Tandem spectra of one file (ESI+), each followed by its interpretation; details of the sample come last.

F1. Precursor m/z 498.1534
185.0814, 999 = C9H13O4+
153.0551, 192 = C8H9O3+
186.0836, 96
209.0816, 90 = C11H13O4+
281.1041, 86
197.0847, 71 = C7H17O4S+
115.0419, 67
283.1516, 63
170.0556, 61
194.0587, 58
Annotation: Ion formula C19H29N3NaO9S+; adduct and structure open. Another ion of the same compound would help confirm this. Elutes at 153 s.

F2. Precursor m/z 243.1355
84.0457, 999 = C4H6NO+
86.0977, 610 = C5H12N+
132.1031, 200 = C6H14NO2+
197.1296, 79 = C10H17N2O2+
85.0492, 39
87.1009, 31
Annotation: Ion formula C11H19N2O4+; adduct and structure open. Elutes at 155 s.

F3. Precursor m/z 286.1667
172.0615, 999 = C7H10NO4+
144.0666, 491 = C6H10NO3+
126.0560, 145 = C6H8NO2+
128.0715, 113 = C6H10NO2+
142.0878, 78 = C7H12NO2+
240.1611, 75 = C13H22NO3+
173.0643, 75
154.0501, 66 = C7H8NO3+
70.0670, 36
145.0701, 32
Annotation: Likely formula C14H23NO5 ([M+H]+, ion C14H24NO5+). Elutes at 165 s.

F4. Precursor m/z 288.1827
128.0714, 999 = C6H10NO2+
174.0769, 404 = C7H12NO4+
82.0664, 229 = C5H8N+
146.0827, 217 = C6H12NO3+
172.0614, 133 = C7H10NO4+
132.0298, 114 = C4H6NO4+
242.1768, 94 = C13H24NO3+
129.0739, 72
98.0985, 69
144.0668, 56 = C6H10NO3+
Annotation: Likely formula C14H25NO5 ([M+H]+, ion C14H26NO5+). Elutes at 173 s.

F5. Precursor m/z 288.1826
128.0717, 999 = C6H10NO2+
174.0772, 305 = C7H12NO4+
82.0665, 279 = C5H8N+
146.0823, 173 = C6H12NO3+
98.0978, 68 = C6H12N+
242.1766, 63 = C13H24NO3+
129.0751, 52
110.0611, 37
Annotation: Likely formula C14H25NO5 ([M+H]+, ion C14H26NO5+). Elutes at 175 s.

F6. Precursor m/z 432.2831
89.0607, 999 = C4H9O2+
133.0868, 852 = C6H13O3+
130.0654, 536
247.1119, 264
177.1135, 234 = C8H17O4+
249.0702, 154
87.0462, 152
121.0660, 144 = C8H9O+
103.0399, 121 = C4H7O3+
415.2566, 105 = C18H39O10+
Annotation: Ion formula C18H42NO10+; adduct and structure open. Likely class: Organooxygen compounds. Elutes at 181 s.

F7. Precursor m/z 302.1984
256.1924, 999 = C14H26NO3+
238.1816, 946 = C14H24NO2+
239.1851, 135
257.1968, 123
220.1699, 63 = C14H22NO+
84.0820, 41 = C5H10N+
210.1908, 36
137.0580, 33
107.0859, 32
167.0722, 32
Annotation: Likely formula C15H27NO5 ([M+H]+, ion C15H28NO5+). Elutes at 183 s.

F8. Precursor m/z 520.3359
133.0871, 999 = C6H13O3+ from *CCOCCOCCO
89.0610, 906 = C4H9O2+ from *CCOCCO
177.1130, 350 = C8H17O4+ from *CCOCCOCCOCCO
503.3090, 123 = C22H47O12+
374.1525, 76
219.1016, 70 = C13H15O3+
337.1055, 61
221.1422, 59
90.0646, 55
181.0526, 50
Annotation: Best structure, with high confidence: undecaethylene glycol, OCCOCCOCCOCCOCCOCCOCCOCCOCCOCCOCCO (C22H46O12, [M+NH4]+). Elutes at 194 s.
Chance of each structure for C22H46O12 [M+NH4]+: undecaethylene glycol, OCCOCCOCCOCCOCCOCCOCCOCCOCCOCCOCCO 92% | none of these 8%

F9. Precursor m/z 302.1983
142.0874, 999 = C7H12NO2+
188.0930, 313 = C8H14NO4+
160.0983, 188 = C7H14NO3+
96.0818, 186 = C6H10N+
132.0300, 132 = C4H6NO4+
256.1930, 107 = C14H26NO3+
112.1128, 84 = C7H14N+
143.0906, 67
69.0712, 43 = C5H9+
86.0248, 36
Annotation: Likely formula C15H27NO5 ([M+H]+, ion C15H28NO5+). Elutes at 199 s.

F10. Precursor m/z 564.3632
133.0868, 999 = C6H13O3+ from *CCOCCOCCO
89.0611, 660 = C4H9O2+ from *CCOCCO
177.1135, 353 = C8H17O4+ from *CCOCCOCCOCCO
249.1136, 225 = C14H17O4+
547.3322, 166 = C24H51O13+
337.1051, 141
307.1512, 122
134.0920, 93
267.1557, 80
564.3629, 69 = C24H54NO13+ (precursor)
Annotation: Best structure, with high confidence: dodecaethylene glycol, OCCOCCOCCOCCOCCOCCOCCOCCOCCOCCOCCOCCO (C24H50O13, [M+NH4]+). Likely class: Organooxygen compounds. Elutes at 199 s.
Chance of each structure for C24H50O13 [M+NH4]+: dodecaethylene glycol, OCCOCCOCCOCCOCCOCCOCCOCCOCCOCCOCCOCCO 92% | none of these 8%

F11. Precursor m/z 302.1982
142.0873, 999 = C7H12NO2+
188.0931, 256 = C8H14NO4+
96.0819, 207 = C6H10N+
160.0982, 159 = C7H14NO3+
132.0300, 140 = C4H6NO4+
256.1933, 89 = C14H26NO3+
112.1131, 87 = C7H14N+
143.0909, 60
69.0717, 44 = C5H9+
86.0247, 42 = C3H4NO2+
Annotation: Likely formula C15H27NO5 ([M+H]+, ion C15H28NO5+). Elutes at 201 s.

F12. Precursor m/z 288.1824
128.0716, 999 = C6H10NO2+
82.0669, 291 = C5H8N+
174.0778, 285 = C7H12NO4+
146.0824, 167 = C6H12NO3+
98.0974, 105 = C6H12N+
242.1776, 88 = C13H24NO3+
144.1031, 66 = C7H14NO2+
129.0747, 46
110.0606, 40
99.0815, 31
Annotation: Likely formula C14H25NO5 ([M+H]+, ion C14H26NO5+). Elutes at 209 s.

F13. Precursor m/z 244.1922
198.1866, 999 = C12H24NO+
130.1236, 337 = C7H16NO+
180.1766, 184 = C12H22N+
199.1894, 110
95.0865, 74 = C7H11+
142.1229, 55 = C8H16NO+
178.1599, 51 = C12H20N+
86.0978, 50 = C5H12N+
170.1908, 41 = C11H24N+
181.1779, 41
Annotation: Likely formula C13H25NO3 ([M+H]+, ion C13H26NO3+). Elutes at 209 s.

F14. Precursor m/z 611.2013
303.0878, 999 = C16H15O6+
337.1081, 162 = C20H17O5+
301.0728, 162 = C16H13O6+
304.0908, 160
365.1393, 138 = C22H21O5+
177.0555, 87 = C10H9O3+
85.0307, 80
153.0197, 78 = C7H5O4+
302.0762, 58
295.1512, 54 = C23H19+
Annotation: [M+H]+ of C28H34O15: Neohesperidin, COc1ccc(C2CC(=O)c3c(O)cc(OC4OC(CO)C(O)C(O)C4OC4OC(C)C(O)C(O)C4O)cc3O2)cc1O, or an isomer much like it. Elutes at 216 s.
Chance of each structure for C28H34O15 [M+H]+: Hesperidin, COc1ccc(C2CC(=O)c3c(O)cc(OC4OC(COC5OC(C)C(O)C(O)C5O)C(O)C(O)C4O)cc3O2)cc1O 30% | Neohesperidin, COc1ccc(C2CC(=O)c3c(O)cc(OC4OC(CO)C(O)C(O)C4OC4OC(C)C(O)C(O)C4O)cc3O2)cc1O 15% | none of these 55%

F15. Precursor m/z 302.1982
132.0302, 999 = C4H6NO4+
142.0871, 356 = C7H12NO2+
86.0251, 304 = C3H4NO2+
112.1130, 180 = C7H14N+
256.1925, 153 = C14H26NO3+
96.0822, 100 = C6H10N+
188.0934, 87 = C8H14NO4+
158.1180, 65 = C8H16NO2+
104.0362, 56 = C3H6NO3+
124.0763, 49 = C7H10NO+
Annotation: Likely formula C15H27NO5 ([M+H]+, ion C15H28NO5+). Elutes at 232 s.

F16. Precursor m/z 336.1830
130.0662, 999 = C9H8N+
176.0717, 730 = C10H10NO2+
146.0976, 114 = C10H12N+
131.0686, 79
177.0747, 72
222.0783, 59 = C11H12NO4+
103.0550, 53 = C8H7+
290.1765, 45 = C17H24NO3+
107.0512, 38
192.1030, 36
Annotation: Likely formula C18H25NO5 ([M+H]+, ion C18H26NO5+). Likely class: Carboxylic acids and derivatives. Elutes at 246 s.
Chance of each structure for C18H25NO5 [M+H]+: CCCCCC(=O)CC(NC(Cc1ccccc1)C(=O)O)C(=O)O (in silico) 17% | none of these 83%

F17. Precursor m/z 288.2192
85.0301, 999 = C4H5O2+
121.0645, 204 = C8H9O+
247.0881, 185
288.2188, 161 = C15H30NO4+ (precursor)
144.1005, 81
105.0350, 80 = C7H5O+
229.1423, 72
95.0876, 70
127.1143, 65
79.0560, 59 = C6H7+
Annotation: Ion formula C15H30NO4+; adduct and structure open. Elutes at 253 s.

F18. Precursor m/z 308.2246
308.2249, 999 = C18H30NO3+ (precursor)
290.2140, 727 = C18H28NO2+
262.2183, 186 = C17H28NO+
291.2148, 184
192.1411, 151
179.1332, 109
178.1244, 86 = C11H16NO+
123.0686, 85
93.0701, 76 = C7H9+
136.0768, 72 = C8H10NO+
Annotation: Likely formula C18H29NO3 ([M+H]+, ion C18H30NO3+). Elutes at 256 s.

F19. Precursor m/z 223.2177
136.1126, 999 = C9H14N+
206.1911, 896 = C14H24N+
150.1287, 569 = C10H16N+
86.0976, 357 = C5H12N+
138.1276, 298 = C9H16N+
148.1127, 240
80.0502, 169 = C5H6N+
134.0970, 149
94.0657, 140 = C6H8N+
120.0812, 100 = C8H10N+
Annotation: Likely formula C14H26N2 ([M+H]+, ion C14H27N2+). Elutes at 284 s.

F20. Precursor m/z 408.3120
337.2532, 999 = C24H33O+
354.2788, 831 = C24H36NO+
319.2424, 634 = C24H31+
227.1421, 513
213.1629, 470 = C16H21+
209.1334, 467 = C16H17+
145.1015, 380 = C11H13+
199.1482, 368 = C15H19+
227.1787, 304
355.2788, 303
Annotation: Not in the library, but it fragments like glycocholic acid (CC(CCC(=O)NCC(=O)O)C1CCC2C3C(O)CC4CC(O)CCC4(C)C3CC(O)C12C) offset by -58.0055 = -C2H2O2. Ion C24H42NO4+, neutral C24H41NO4. The formula is firmer than the structure. Elutes at 289 s.

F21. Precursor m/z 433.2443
227.1279, 999 = C12H19O4+
245.1389, 577 = C12H21O5+
125.0965, 532 = C8H13O+
189.1126, 462 = C9H17O4+
171.1021, 285 = C9H15O3+
97.1015, 223 = C7H13+
415.2330, 204 = C21H35O8+
397.2236, 140 = C21H33O7+
228.1315, 123
246.1449, 85
Annotation: Best ion formula, uncertain: C21H37O9+. Elutes at 292 s.

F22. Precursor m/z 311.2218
149.0601, 999 = C9H9O2+
105.0333, 514 = C7H5O+
235.0850, 166
93.0701, 158 = C7H9+
151.1122, 121 = C10H15O+
293.2135, 113 = C18H29O3+
133.1018, 110 = C10H13+
95.0859, 107 = C7H11+
91.0536, 104 = C7H7+
139.1119, 96 = C9H15O+
Annotation: Ion formula C18H31O4+; adduct and structure open. Elutes at 297 s.

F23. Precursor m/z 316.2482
85.0291, 999 = C4H5O2+
149.0599, 838 = C9H9O2+
105.0338, 392 = C7H5O+
316.2485, 309 = C17H34NO4+ (precursor)
144.1018, 141 = C7H14NO2+
257.1746, 130 = C14H25O4+
150.0627, 114
155.1430, 69 = C10H19O+
Annotation: acylcarnitine; CAR 10:0; C17H33NO4; [M+H]+. Elutes at 298 s.

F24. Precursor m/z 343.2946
240.2319, 999 = C15H30NO+
105.0335, 219 = C7H5O+
163.0748, 190 = C10H11O2+
241.2350, 162
183.1739, 45 = C12H23O+
Annotation: Ion formula C19H39N2O3+; adduct and structure open. Elutes at 312 s.

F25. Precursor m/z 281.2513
95.0872, 999 = C7H11+
109.1024, 738 = C8H13+
133.1040, 621
81.0719, 576
105.0716, 557 = C8H9+
83.0876, 542
107.0876, 521
147.1195, 505
93.0714, 480 = C7H9+
119.0873, 454 = C9H11+
Annotation: Ion formula C18H33O2+; adduct and structure open. Elutes at 484 s.

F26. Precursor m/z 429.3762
165.0922, 999 = C10H13O2+
429.3764, 217 = C29H49O2+ (precursor)
177.0910, 183 = C11H13O2+
191.1070, 164 = C12H15O2+
205.1249, 153 = C13H17O2+
163.1118, 149 = C11H15O+
233.1553, 116 = C15H21O2+
149.0974, 94 = C10H13O+
219.1388, 79 = C14H19O2+
166.0958, 75
Annotation: Ion formula C29H49O2+; adduct and structure open. Likely class: Prenol lipids. Elutes at 612 s.
Chance of each structure: Cc1c(C)c2c(c(C)c1O)C=CC(C)(CCCC(C)CCCC(C)CCCC(C)C)O2 as [M+H]+ 12% | Tocopherylquinone, CC1=C(C)C(=O)C(CCC(C)(O)CCCC(C)CCCC(C)CCCC(C)C)=C(C)C1=O as [M+H-H2O]+ 9% | Cc1c(C)c2c(c(C)c1O)CCC(C)(CCCC(C)CCCC(C)CCCC(C)(C)O)O2 as [M+H-H2O]+ 4% | 13-hydroxy-alpha-tocopherol, Cc1c(C)c2c(c(C)c1O)CCC(C)(CCCC(C)CCCC(C)CCCC(C)CO)O2 as [M+H-H2O]+ 3% | none of these 72%

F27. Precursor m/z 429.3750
165.0920, 999 = C10H13O2+
164.0842, 174
177.0921, 138 = C11H13O2+
205.1233, 134 = C13H17O2+
191.1070, 117 = C12H15O2+
166.0957, 109
163.1127, 107 = C11H15O+
149.0974, 74 = C10H13O+
429.3740, 70 = C29H49O2+ (precursor)
219.1396, 63 = C14H19O2+
Annotation: Likely formula C29H48O2 ([M+H]+, ion C29H49O2+). Elutes at 639 s.
Chance of each structure for C29H48O2 [M+H]+: C=C(C)CCCC(C)CCCC(C)CCCC1(C)CCc2c(C)c(O)c(C)c(C)c2O1 30% | C=C(C)C(CCC(C)CCCC(C)C)CCC1(C)CCc2c(C)c(O)c(C)c(C)c2O1 3% | none of these 67%

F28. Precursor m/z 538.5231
264.2700, 999 = C18H34N+
265.2735, 190
282.2805, 132 = C18H36NO+
252.2701, 117 = C17H34N+
236.2400, 94 = C16H30N+
426.8022, 57
381.7998, 45
336.8032, 41
283.2822, 40
520.5110, 38
Annotation: Level 3: Cer 18:1;O2/16:0 | C34H67NO3 | [M+H]+. Elutes at 653 s.

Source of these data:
Species: Homo sapiens
Acquired on: maXis
Preparation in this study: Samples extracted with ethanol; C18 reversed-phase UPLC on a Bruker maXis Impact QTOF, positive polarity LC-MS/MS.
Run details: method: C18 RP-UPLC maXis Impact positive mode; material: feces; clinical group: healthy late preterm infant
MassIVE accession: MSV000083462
